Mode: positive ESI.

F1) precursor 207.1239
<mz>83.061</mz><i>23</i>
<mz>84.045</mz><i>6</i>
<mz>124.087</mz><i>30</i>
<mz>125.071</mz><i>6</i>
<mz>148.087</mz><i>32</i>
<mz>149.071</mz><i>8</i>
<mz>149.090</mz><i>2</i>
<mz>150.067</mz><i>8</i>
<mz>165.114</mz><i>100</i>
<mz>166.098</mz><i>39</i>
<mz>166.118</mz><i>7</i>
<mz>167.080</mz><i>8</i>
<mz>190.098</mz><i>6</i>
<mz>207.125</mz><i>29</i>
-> Ion formula C10H15N4O+; adduct and structure open. Estimated probability 1.00. RT 742 s.
Annotated peaks: 207.125 = C10H15N4O+ precursor; 190.098 = C10H12N3O+ (loss of NH3); 166.098 = C8H12N3O+ (loss of C2H3N); 165.114 = C8H13N4+ (loss of C2H2O); 150.067 = C7H8N3O+ (loss of C3H7N); 149.071 = C8H9N2O+ (loss of C2H6N2); 148.087 = C8H10N3+ (loss of C2H5NO); 125.071 = C6H9N2O+ (loss of C4H6N2); 124.087 = C6H10N3+ (loss of C4H5NO); 84.045 = C4H6NO+ (loss of C6H9N3); 83.061 = C4H7N2+ (loss of C6H8N2O)

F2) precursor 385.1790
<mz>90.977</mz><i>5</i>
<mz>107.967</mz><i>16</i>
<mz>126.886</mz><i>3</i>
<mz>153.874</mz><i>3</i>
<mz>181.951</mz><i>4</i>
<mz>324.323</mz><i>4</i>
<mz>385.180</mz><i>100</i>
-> No annotation. RT 727 s.

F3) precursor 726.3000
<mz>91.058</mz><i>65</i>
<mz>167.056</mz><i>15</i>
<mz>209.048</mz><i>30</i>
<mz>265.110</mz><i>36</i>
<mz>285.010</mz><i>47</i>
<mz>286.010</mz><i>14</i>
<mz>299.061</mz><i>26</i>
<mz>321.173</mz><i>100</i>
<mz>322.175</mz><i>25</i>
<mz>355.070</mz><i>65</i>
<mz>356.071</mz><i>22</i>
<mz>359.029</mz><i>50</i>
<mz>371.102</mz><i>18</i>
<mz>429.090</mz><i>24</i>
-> No confident match or formula. RT 746 s.

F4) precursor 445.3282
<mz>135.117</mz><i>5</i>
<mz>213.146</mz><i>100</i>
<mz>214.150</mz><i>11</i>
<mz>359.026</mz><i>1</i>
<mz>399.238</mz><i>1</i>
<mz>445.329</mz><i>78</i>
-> No confident match or formula. RT 713 s.

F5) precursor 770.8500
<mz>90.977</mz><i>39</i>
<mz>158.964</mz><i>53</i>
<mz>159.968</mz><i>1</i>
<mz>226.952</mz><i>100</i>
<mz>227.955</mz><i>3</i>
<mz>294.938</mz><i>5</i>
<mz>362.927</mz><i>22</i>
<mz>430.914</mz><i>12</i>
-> Unassigned. RT 736 s.

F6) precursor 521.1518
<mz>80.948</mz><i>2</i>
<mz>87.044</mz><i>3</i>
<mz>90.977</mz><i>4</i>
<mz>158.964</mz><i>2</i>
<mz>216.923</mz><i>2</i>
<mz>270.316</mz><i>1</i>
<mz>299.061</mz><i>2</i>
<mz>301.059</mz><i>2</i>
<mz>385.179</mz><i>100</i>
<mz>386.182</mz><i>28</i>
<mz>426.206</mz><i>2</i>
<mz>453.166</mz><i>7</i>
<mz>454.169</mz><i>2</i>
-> No confident match or formula. RT 706 s.

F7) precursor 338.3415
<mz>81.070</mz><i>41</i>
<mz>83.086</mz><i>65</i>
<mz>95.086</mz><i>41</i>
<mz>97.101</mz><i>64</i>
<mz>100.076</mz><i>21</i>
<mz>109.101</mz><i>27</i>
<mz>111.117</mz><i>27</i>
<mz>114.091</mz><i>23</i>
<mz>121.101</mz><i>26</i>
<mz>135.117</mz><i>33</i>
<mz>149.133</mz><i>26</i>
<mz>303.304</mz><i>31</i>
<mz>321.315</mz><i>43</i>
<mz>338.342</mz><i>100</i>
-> Ion formula C22H44NO+; adduct and structure open. Likely class: Fatty Acyls. Estimated probability 1.00. RT 754 s.
Annotated peaks: 338.342 = C22H44NO+ precursor; 321.315 = C22H41O+ (loss of NH3); 303.304 = C22H39+ (loss of H2O + NH3); 149.133 = C11H17+ (loss of C11H27NO); 135.117 = C10H15+; 121.101 = C9H13+; 114.091 = C6H12NO+; 111.117 = C8H15+; 109.101 = C8H13+; 100.076 = C5H10NO+; 97.101 = C7H13+; 95.086 = C7H11+; 83.086 = C6H11+; 81.070 = C6H9+

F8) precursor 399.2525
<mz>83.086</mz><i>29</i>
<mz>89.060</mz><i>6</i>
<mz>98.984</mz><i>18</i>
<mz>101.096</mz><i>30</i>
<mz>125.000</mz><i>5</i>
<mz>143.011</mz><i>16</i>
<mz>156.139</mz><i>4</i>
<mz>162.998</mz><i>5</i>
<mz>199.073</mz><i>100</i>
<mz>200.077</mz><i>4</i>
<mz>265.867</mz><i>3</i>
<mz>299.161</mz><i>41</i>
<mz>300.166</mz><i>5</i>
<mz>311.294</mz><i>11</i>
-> [M+H]+ of C18H39O7P. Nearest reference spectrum Tri(butoxyethyl)phosphate, CCCCOCCOP(=O)(OCCOCCCC)OCCOCCCC; the fit is partial, so an isomer is as likely. (Organic acids and derivatives > Organic phosphoric acids and derivatives). RT 723 s.
Annotated peaks: 299.161 = C12H28O6P+ (loss of C6H12O); 199.073 = C6H16O5P+; 143.011 = C2H8O5P+; 125.000 = C2H6O4P+; 101.096 = C6H13O+; 98.984 = H4O4P+; 83.086 = C6H11+

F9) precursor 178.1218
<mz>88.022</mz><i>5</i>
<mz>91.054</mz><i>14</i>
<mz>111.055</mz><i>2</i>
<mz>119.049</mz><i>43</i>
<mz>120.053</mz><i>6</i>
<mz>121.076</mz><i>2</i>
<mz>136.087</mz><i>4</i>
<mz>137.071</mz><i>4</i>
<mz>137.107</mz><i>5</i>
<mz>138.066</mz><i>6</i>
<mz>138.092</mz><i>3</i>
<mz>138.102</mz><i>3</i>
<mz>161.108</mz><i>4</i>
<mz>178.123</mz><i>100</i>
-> Ion formula C11H16NO+; adduct and structure open. Estimated probability 0.96. RT 732 s.
Annotated peaks: 178.123 = C11H16NO+ precursor; 138.092 = C8H12NO+ (loss of C3H4); 119.049 = C8H7O+ (loss of C3H9N); 91.054 = C7H7+ (loss of C4H9NO)

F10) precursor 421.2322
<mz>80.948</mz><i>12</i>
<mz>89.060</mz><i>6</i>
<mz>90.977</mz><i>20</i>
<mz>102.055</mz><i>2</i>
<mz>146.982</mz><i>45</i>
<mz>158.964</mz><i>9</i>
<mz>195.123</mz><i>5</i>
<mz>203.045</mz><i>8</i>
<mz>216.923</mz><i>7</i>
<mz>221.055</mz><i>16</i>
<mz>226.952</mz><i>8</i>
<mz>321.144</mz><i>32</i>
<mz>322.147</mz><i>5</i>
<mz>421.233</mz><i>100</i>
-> C18H39NaO7P+; most likely C18H39O7P as [M+Na]+. No structure assigned. Likely class: Organic phosphoric acids and derivatives. Estimated probability 0.93. RT 718 s.
Annotated peaks: 421.233 = C18H39NaO7P+ precursor; 321.144 = C12H27NaO6P+ (loss of C6H12O); 221.055 = C6H15NaO5P+; 203.045 = C6H13NaO4P+; 146.982 = C2H5NaO4P+; 89.060 = C4H9O2+
Chance of each structure for C18H39O7P [M+Na]+: Tri(butoxyethyl)phosphate, CCCCOCCOP(=O)(OCCOCCCC)OCCOCCCC (0.16); not listed (0.84)

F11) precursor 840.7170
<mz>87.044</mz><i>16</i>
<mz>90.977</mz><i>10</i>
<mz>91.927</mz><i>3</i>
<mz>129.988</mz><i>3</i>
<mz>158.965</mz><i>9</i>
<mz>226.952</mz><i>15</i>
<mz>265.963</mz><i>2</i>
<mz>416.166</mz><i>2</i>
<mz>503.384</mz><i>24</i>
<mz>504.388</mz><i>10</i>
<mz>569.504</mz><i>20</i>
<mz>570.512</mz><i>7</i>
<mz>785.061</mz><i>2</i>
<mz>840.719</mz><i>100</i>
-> Not annotated. RT 733 s.

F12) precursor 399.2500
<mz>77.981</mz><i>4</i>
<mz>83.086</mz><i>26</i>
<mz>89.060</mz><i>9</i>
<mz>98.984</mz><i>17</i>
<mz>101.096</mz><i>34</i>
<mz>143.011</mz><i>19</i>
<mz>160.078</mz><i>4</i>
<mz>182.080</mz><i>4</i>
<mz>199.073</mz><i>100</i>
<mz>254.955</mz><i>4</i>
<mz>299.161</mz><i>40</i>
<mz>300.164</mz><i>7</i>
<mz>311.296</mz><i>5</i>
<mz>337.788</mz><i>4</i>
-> Formula C18H39O7P, ion [M+H]+. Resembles Tri(butoxyethyl)phosphate (C(COP(=O)(OCCOCCCC)OCCOCCCC)OCCCC) but not peak for peak; possibly an isomer. Belongs to Organic phosphoric acids and derivatives. RT 750 s.
Annotated peaks: 299.161 = C12H28O6P+ (loss of C6H12O); 199.073 = C6H16O5P+; 143.011 = C2H8O5P+; 101.096 = C6H13O+; 98.984 = H4O4P+; 83.086 = C6H11+

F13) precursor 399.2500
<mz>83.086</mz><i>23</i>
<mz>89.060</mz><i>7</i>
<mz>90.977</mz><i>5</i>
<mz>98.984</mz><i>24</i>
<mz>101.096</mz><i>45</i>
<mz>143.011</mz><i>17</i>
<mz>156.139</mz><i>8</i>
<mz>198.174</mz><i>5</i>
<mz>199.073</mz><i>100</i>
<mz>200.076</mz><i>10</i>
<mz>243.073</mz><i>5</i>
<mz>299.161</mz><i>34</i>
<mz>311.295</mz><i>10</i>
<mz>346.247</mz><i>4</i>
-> Formula C18H39O7P, ion [M+H]+. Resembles Tri(butoxyethyl)phosphate (CCCCOCCOP(=O)(OCCOCCCC)OCCOCCCC) but not peak for peak; possibly an isomer. Belongs to Organic phosphoric acids and derivatives. RT 737 s.
Annotated peaks: 299.161 = C12H28O6P+ (loss of C6H12O); 199.073 = C6H16O5P+; 143.011 = C2H8O5P+; 101.096 = C6H13O+; 98.984 = H4O4P+; 83.086 = C6H11+

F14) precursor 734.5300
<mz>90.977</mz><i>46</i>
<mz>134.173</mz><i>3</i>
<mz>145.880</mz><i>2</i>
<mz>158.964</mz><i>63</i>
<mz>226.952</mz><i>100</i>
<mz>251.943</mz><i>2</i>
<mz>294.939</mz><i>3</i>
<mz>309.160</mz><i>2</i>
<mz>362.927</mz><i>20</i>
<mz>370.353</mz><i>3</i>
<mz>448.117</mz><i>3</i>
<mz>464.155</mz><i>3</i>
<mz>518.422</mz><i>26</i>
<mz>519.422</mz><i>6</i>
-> No annotation. RT 767 s.

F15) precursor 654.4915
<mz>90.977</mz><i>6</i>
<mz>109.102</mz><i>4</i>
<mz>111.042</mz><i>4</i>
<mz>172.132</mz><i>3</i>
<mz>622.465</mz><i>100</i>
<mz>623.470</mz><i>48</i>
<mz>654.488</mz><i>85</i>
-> Unassigned. RT 725 s.

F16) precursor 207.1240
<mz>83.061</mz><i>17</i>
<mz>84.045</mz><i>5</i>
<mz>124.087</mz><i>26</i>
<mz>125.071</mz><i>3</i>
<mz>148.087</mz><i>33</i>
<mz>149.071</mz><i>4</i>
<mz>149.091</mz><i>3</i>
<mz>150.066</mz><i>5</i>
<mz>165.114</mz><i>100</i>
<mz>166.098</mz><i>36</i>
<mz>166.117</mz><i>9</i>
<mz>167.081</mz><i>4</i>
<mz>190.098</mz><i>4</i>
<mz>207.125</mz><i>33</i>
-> Ion formula C10H15N4O+; adduct and structure open. Estimated probability 1.00. RT 718 s.
Annotated peaks: 207.125 = C10H15N4O+ precursor; 190.098 = C10H12N3O+ (loss of NH3); 166.098 = C8H12N3O+ (loss of C2H3N); 165.114 = C8H13N4+ (loss of C2H2O); 150.066 = C7H8N3O+ (loss of C3H7N); 149.071 = C8H9N2O+ (loss of C2H6N2); 148.087 = C8H10N3+ (loss of C2H5NO); 124.087 = C6H10N3+ (loss of C4H5NO); 84.045 = C4H6NO+ (loss of C6H9N3); 83.061 = C4H7N2+ (loss of C6H8N2O)

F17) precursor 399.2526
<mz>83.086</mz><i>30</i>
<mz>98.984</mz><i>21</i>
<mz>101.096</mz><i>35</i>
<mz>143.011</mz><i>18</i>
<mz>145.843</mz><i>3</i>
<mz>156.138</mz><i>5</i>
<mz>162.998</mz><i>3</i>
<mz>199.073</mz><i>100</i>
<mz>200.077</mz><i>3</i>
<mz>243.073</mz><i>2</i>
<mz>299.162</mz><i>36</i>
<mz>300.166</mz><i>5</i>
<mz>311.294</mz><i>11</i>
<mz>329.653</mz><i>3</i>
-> [M+H]+ of C18H39O7P. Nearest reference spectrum Tri(butoxyethyl)phosphate, CCCCOCCOP(=O)(OCCOCCCC)OCCOCCCC; the fit is partial, so an isomer is as likely. Compound class: Organic acids and derivatives / Organic phosphoric acids and derivatives. RT 729 s.
Annotated peaks: 299.162 = C12H28O6P+ (loss of C6H12O); 199.073 = C6H16O5P+; 143.011 = C2H8O5P+; 101.096 = C6H13O+; 98.984 = H4O4P+; 83.086 = C6H11+

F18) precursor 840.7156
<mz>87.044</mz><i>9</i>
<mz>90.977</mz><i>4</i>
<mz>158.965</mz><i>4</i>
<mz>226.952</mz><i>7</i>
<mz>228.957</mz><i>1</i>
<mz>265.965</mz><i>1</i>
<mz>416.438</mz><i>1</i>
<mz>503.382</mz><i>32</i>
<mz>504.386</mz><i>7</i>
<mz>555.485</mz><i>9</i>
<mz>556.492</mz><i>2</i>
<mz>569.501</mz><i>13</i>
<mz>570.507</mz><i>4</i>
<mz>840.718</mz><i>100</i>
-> No confident match or formula. RT 739 s.

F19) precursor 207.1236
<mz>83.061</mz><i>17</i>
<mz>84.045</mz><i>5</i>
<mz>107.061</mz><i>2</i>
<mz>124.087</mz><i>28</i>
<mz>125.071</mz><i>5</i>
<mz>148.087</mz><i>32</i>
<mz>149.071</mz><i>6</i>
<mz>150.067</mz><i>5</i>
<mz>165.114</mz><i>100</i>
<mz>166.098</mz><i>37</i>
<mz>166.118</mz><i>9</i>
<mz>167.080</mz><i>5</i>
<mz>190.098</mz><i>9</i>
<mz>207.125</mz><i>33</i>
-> Ion formula C10H15N4O+; adduct and structure open. Estimated probability 1.00. RT 737 s.
Annotated peaks: 207.125 = C10H15N4O+ precursor; 190.098 = C10H12N3O+ (loss of NH3); 166.098 = C8H12N3O+ (loss of C2H3N); 165.114 = C8H13N4+ (loss of C2H2O); 150.067 = C7H8N3O+ (loss of C3H7N); 149.071 = C8H9N2O+ (loss of C2H6N2); 148.087 = C8H10N3+ (loss of C2H5NO); 125.071 = C6H9N2O+ (loss of C4H6N2); 124.087 = C6H10N3+ (loss of C4H5NO); 84.045 = C4H6NO+ (loss of C6H9N3); 83.061 = C4H7N2+ (loss of C6H8N2O)

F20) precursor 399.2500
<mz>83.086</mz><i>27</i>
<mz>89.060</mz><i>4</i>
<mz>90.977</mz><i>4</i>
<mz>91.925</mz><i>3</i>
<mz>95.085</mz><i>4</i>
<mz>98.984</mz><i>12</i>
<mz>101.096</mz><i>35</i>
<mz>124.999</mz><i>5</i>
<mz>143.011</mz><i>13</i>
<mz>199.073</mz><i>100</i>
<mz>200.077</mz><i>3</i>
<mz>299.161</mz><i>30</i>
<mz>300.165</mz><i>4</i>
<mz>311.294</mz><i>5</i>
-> C18H39O7P, [M+H]+: Tri(butoxyethyl)phosphate or an isomer (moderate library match). CCCCOCCOP(=O)(OCCOCCCC)OCCOCCCC. (Organic acids and derivatives > Organic phosphoric acids and derivatives). RT 709 s.
Annotated peaks: 299.161 = C12H28O6P+ (loss of C6H12O); 199.073 = C6H16O5P+; 143.011 = C2H8O5P+; 124.999 = C2H6O4P+; 101.096 = C6H13O+; 98.984 = H4O4P+; 83.086 = C6H11+

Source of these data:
Source given for the study: environmental samples
Acquired on: Q Exactive
Preparation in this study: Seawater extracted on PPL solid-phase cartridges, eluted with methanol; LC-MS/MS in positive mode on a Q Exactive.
Method: positive mode
Material: seawater dissolved organic matter
Extract: PPL solid-phase extraction
Dataset: Marine DOM Hawaii K-Bay Survey
Keywords: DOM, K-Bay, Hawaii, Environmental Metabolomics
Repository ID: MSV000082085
